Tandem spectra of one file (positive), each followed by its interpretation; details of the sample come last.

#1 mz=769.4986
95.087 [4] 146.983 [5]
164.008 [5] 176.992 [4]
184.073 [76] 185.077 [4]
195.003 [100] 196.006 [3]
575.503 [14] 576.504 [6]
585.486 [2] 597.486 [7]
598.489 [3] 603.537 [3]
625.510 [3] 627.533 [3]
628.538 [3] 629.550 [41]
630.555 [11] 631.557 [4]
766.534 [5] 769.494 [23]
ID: No confident match or formula. tR 9.9 min.

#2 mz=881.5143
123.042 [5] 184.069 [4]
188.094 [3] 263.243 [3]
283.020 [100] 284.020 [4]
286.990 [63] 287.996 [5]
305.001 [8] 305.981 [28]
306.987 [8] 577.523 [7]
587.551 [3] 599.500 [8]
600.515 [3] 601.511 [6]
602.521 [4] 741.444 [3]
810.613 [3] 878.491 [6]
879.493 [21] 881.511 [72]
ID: No annotation. tR 9.9 min.

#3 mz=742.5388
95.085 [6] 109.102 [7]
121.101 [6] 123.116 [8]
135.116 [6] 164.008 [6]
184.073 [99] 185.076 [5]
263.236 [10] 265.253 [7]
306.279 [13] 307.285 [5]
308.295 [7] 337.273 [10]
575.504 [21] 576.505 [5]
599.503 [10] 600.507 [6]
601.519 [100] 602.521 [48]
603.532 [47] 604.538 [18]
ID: The ion is C41H77NO8P+. Likely class: Glycerophospholipids. (p = 0.99). tR 9.9 min.
Assigned peaks: 95.085: C7H11+ | 109.102: C8H13+ | 121.101: C9H13+ | 123.116: C9H15+ | 135.116: C10H15+ | 263.236: C18H31O+ | 265.253: C18H33O+ | 306.279: C20H36NO+ | 308.295: C20H38NO+ | 337.273: C21H37O3+ | 575.504: C37H67O4+ | 599.503: C39H67O4+ | 601.519: C39H69O4+

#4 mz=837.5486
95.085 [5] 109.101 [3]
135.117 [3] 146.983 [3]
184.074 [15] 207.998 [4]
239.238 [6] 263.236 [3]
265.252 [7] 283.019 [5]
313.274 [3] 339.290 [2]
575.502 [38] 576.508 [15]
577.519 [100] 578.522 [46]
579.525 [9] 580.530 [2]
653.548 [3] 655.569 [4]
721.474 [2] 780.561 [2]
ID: Ion C43H82O13P+, likely [M+H]+ of C43H81O13P; structure open. Likely class: Glycerophospholipids. (p = 0.97). tR 9.9 min.
Assigned peaks: 95.085: C7H11+ | 239.238: C16H31O+ | 265.252: C18H33O+ | 575.502: C37H67O4+ | 577.519: C37H69O4+

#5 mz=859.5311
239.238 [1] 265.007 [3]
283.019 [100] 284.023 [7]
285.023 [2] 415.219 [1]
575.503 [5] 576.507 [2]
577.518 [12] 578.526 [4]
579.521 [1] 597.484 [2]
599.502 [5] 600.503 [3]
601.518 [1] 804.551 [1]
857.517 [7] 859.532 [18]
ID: Ion C43H81NaO13P+, likely [M+Na]+ of C43H81O13P; structure open. (p = 0.96). tR 10.0 min.
Assigned peaks: 283.019: C6H13NaO9P+ | 859.532: precursor

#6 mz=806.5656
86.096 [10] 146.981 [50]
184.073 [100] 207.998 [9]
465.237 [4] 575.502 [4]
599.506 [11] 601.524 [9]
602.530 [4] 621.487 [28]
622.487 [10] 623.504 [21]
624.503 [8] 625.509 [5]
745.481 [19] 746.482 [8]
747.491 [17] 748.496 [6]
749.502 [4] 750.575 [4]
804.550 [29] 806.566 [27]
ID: Ion C46H81NO8P+, likely [M+H]+ of C46H80NO8P; structure open. (p = 0.90). tR 10.2 min.
Assigned peaks: 86.096: C5H12N+ | 575.502: C37H67O4+ | 599.506: C39H67O4+ | 623.504: C41H67O4+ | 806.566: precursor

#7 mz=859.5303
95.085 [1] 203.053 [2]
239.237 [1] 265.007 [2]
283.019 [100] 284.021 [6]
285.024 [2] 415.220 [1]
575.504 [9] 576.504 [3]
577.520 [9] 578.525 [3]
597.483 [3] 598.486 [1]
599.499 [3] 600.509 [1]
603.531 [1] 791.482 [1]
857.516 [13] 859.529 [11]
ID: Ion C43H81NaO13P+, likely [M+Na]+ of C43H81O13P; structure open. Likely class: Glycerophospholipids. (p = 0.94). tR 10.3 min.
Assigned peaks: 283.019: C6H13NaO9P+ | 575.504: C37H67O4+ | 577.520: C37H69O4+ | 859.529: precursor

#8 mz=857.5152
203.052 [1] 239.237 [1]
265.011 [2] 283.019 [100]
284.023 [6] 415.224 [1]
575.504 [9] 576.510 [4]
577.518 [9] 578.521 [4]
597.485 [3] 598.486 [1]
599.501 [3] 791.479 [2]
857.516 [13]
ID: Ion C43H79NaO13P+, likely [M+Na]+ of C43H79O13P; structure open. Likely class: Glycerophospholipids. (p = 0.96). tR 10.3 min.
Assigned peaks: 283.019: C6H13NaO9P+ | 575.504: C37H67O4+ | 857.516: precursor

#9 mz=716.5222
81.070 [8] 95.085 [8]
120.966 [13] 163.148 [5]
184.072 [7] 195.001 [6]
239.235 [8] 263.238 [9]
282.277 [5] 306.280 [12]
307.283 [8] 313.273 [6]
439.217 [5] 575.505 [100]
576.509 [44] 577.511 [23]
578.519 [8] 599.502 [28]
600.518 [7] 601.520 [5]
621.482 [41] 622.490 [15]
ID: The ion is C39H75NO8P+. Likely class: Glycerophospholipids. (p = 0.99). tR 10.3 min.
Assigned peaks: 81.070: C6H9+ | 95.085: C7H11+ | 163.148: C12H19+ | 263.238: C18H31O+ | 306.280: C20H36NO+ | 313.273: C19H37O3+ | 575.505: C37H67O4+

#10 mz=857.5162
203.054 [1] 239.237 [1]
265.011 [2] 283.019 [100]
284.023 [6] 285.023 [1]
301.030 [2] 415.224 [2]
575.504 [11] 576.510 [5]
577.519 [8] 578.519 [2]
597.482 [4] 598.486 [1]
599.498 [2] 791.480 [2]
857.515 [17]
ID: Ion C43H79NaO13P+, likely [M+Na]+ of C43H79O13P; structure open. Likely class: Glycerophospholipids. (p = 0.97). tR 10.4 min.
Assigned peaks: 283.019: C6H13NaO9P+ | 857.515: precursor

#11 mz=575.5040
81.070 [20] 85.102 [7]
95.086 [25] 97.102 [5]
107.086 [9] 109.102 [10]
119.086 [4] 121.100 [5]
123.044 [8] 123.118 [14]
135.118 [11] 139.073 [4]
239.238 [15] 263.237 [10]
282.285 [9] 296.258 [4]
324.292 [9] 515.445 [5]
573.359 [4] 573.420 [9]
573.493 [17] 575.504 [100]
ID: The ion is C37H67O4+. (p = 0.95). tR 10.6 min.
Assigned peaks: 81.070: C6H9+ | 85.102: C6H13+ | 95.086: C7H11+ | 97.102: C7H13+ | 107.086: C8H11+ | 109.102: C8H13+ | 119.086: C9H11+ | 121.100: C9H13+ | 123.044: C7H7O2+ | 123.118: C9H15+ | 239.238: C16H31O+ | 263.237: C18H31O+ | 515.445: C34H59O3+ | 575.504: precursor

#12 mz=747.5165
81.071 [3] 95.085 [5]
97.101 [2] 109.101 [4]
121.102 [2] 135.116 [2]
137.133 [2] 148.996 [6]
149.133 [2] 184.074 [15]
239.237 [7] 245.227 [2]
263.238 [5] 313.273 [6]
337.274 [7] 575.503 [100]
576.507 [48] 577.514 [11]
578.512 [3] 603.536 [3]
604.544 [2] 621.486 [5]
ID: Ion C40H76O10P+, likely [M+H]+ of C40H75O10P; structure open. Likely class: Glycerophospholipids. (p = 0.95). tR 10.6 min.
Assigned peaks: 95.085: C7H11+ | 239.237: C16H31O+ | 263.238: C18H31O+ | 313.273: C19H37O3+ | 337.274: C21H37O3+ | 575.503: C37H67O4+ | 621.486: C34H70O7P+

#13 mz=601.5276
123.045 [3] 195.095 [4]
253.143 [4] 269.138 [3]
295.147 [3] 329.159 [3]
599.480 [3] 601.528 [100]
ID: Unassigned. tR 10.7 min.

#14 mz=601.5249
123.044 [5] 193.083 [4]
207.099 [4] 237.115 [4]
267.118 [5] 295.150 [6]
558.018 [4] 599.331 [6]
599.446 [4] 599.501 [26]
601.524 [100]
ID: Unknown. tR 10.7 min.

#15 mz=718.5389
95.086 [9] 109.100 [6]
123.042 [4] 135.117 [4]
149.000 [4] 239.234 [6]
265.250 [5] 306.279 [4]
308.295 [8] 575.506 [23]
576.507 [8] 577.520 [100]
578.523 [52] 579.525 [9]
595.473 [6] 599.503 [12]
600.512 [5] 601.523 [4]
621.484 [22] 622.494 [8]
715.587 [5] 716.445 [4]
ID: Lipid: PE 34:1 (C39H76NO8P, [M+H]+). tR 10.8 min.
Assigned peaks: 95.086: C7H11+ | 109.100: C8H13+ | 135.117: C10H15+ | 149.000: C4H6O4P+ | 306.279: C20H36NO+ | 308.295: C20H38NO+ | 577.520: C37H69O4+ | 600.512: C35H71NO4P+ | 621.484: C34H70O7P+

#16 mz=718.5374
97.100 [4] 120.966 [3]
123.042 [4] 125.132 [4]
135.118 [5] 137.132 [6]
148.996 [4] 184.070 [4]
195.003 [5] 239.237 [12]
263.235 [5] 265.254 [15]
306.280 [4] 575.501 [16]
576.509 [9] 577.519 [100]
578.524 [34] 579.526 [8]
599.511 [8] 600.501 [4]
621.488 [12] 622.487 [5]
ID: [M+H]+ of PE 34:1, C39H76NO8P (rule-based lipid annotation). tR 10.8 min.
Assigned peaks: 97.100: C7H13+ | 137.132: C10H17+ | 239.237: C16H31O+ | 265.254: C18H33O+ | 577.519: C37H69O4+ | 621.488: C34H70O7P+

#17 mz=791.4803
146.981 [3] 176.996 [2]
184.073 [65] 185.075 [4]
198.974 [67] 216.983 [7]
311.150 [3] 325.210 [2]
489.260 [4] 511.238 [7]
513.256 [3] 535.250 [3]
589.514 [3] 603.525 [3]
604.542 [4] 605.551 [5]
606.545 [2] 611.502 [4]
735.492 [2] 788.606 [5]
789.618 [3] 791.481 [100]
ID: Unassigned. tR 10.8 min.

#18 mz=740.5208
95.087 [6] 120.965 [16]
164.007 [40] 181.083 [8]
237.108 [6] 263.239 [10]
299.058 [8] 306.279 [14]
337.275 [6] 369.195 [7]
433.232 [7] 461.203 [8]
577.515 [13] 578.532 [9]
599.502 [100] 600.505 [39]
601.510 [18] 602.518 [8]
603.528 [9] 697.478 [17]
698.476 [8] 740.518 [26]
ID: [M+Na]+ of PE 34:1, C39H76NO8P. This ion alone may not settle the call. (p = 0.90). tR 10.8 min.
Assigned peaks: 181.083: C8H14NaO3+ | 306.279: C20H36NO+ | 337.275: C21H37O3+ | 433.232: C19H39NaO7P+ | 577.515: C35H70NaO4+ | 599.502: C37H68NaO4+ | 697.478: C37H71NaO8P+ | 698.476: C36H70NNaO8P+ | 740.518: precursor

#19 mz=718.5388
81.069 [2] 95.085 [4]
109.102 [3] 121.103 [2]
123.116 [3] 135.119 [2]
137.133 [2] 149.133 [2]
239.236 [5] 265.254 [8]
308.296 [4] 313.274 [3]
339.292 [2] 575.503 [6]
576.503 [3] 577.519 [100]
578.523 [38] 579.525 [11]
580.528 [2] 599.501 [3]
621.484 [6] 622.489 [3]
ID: Lipid: PE 34:1 (C39H76NO8P, [M+H]+). tR 10.9 min.
Assigned peaks: 265.254: C18H33O+ | 575.503: C37H67O4+ | 577.519: C37H69O4+ | 621.484: C34H70O7P+

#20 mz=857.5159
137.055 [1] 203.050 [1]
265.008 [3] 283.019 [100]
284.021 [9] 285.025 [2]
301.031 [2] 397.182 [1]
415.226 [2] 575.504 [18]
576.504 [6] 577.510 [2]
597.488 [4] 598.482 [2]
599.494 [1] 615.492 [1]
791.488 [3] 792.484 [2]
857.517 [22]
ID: Ion C43H79NaO13P+, likely [M+Na]+ of C43H79O13P; structure open. (p = 0.99). tR 10.9 min.
Assigned peaks: 283.019: C6H13NaO9P+ | 575.504: C37H67O4+ | 597.488: C39H65O4+ | 857.517: precursor

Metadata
MS platform: maXis
This injection: blank injection
This injection: extract: ethanol; material: food; method: C18 RP-UPLC, Bruker maXis Impact QTOF
Data set: ONR - Human Diet - QTOF
Keywords: food
